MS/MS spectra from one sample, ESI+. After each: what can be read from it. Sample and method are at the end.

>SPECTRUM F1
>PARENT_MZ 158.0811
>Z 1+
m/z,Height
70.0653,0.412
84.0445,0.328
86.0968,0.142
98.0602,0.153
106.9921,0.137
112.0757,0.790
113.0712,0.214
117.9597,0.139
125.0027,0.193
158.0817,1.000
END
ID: The ion is C7H12NO3+. Estimated probability 1.00. Eluted at 0.6 min.
Peak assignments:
158.0817 precursor
112.0757 C6H10NO+ (CH2O2 lost)
98.0602 C5H8NO+ (C2H4O2 lost)
86.0968 C5H12N+ (C2O3 lost)
84.0445 C4H6NO+ (C3H6O2 lost)
70.0653 C4H8N+ (C3H4O3 lost)
Chance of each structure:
2-(ethylamino)pentanedioic acid, CCNC(CCC(=O)O)C(=O)O as [M+H-H2O]+: 10%
1-ethyl-5-oxopyrrolidine-2-carboxylic acid, CCN1C(=O)CCC1C(=O)O as [M+H]+: 6%
other: 84%

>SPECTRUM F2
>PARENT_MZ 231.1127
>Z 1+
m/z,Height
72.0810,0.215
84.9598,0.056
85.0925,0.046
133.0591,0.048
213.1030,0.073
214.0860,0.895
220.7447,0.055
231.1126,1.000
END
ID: C13H15N2O2+; most likely C13H14N2O2 as [M+H]+. No structure assigned. Estimated probability 0.94. Eluted at 2.1 min.
Peak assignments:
231.1126 precursor
214.0860 C13H12NO2+ (NH3 lost)
72.0810 C4H10N+

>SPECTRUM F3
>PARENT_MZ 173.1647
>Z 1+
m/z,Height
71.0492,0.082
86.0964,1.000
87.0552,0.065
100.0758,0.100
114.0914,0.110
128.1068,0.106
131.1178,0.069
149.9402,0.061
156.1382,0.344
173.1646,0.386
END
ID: C9H21N2O+; most likely C9H20N2O as [M+H]+. No structure assigned. Estimated probability 0.96. Eluted at 0.5 min.
Peak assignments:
173.1646 precursor
156.1382 C9H18NO+ (NH3 lost)
131.1178 C6H15N2O+ (C3H6 lost)
128.1068 C7H14NO+ (C2H7N lost)
114.0914 C6H12NO+ (C3H9N lost)
100.0758 C5H10NO+ (C4H11N lost)
87.0552 C3H7N2O+ (C6H14 lost)
86.0964 C5H12N+ (C4H9NO lost)
71.0492 C4H7O+

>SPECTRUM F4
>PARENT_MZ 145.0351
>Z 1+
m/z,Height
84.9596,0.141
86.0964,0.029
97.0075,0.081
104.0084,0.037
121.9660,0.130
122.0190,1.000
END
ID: Not annotated. Eluted at 2.1 min.

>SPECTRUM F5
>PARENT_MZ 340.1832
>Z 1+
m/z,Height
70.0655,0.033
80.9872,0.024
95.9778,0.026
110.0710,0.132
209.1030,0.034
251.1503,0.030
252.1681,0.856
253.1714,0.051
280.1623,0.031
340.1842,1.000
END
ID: The ion is C14H27N3NaO5+. This ion alone may not settle the call. Estimated probability 0.96. Eluted at 0.5 min.
Peak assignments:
340.1842 precursor
252.1681 C11H23N3NaO2+ (C3H4O3 lost)
110.0710 C5H8N3+

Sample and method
Source: Rattus
Instrument: Q Exactive
Preparation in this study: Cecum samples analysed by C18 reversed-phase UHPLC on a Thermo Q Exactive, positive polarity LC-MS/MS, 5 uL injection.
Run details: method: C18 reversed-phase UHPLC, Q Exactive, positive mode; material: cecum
Dataset: SEED - Rat Cecum
Accession: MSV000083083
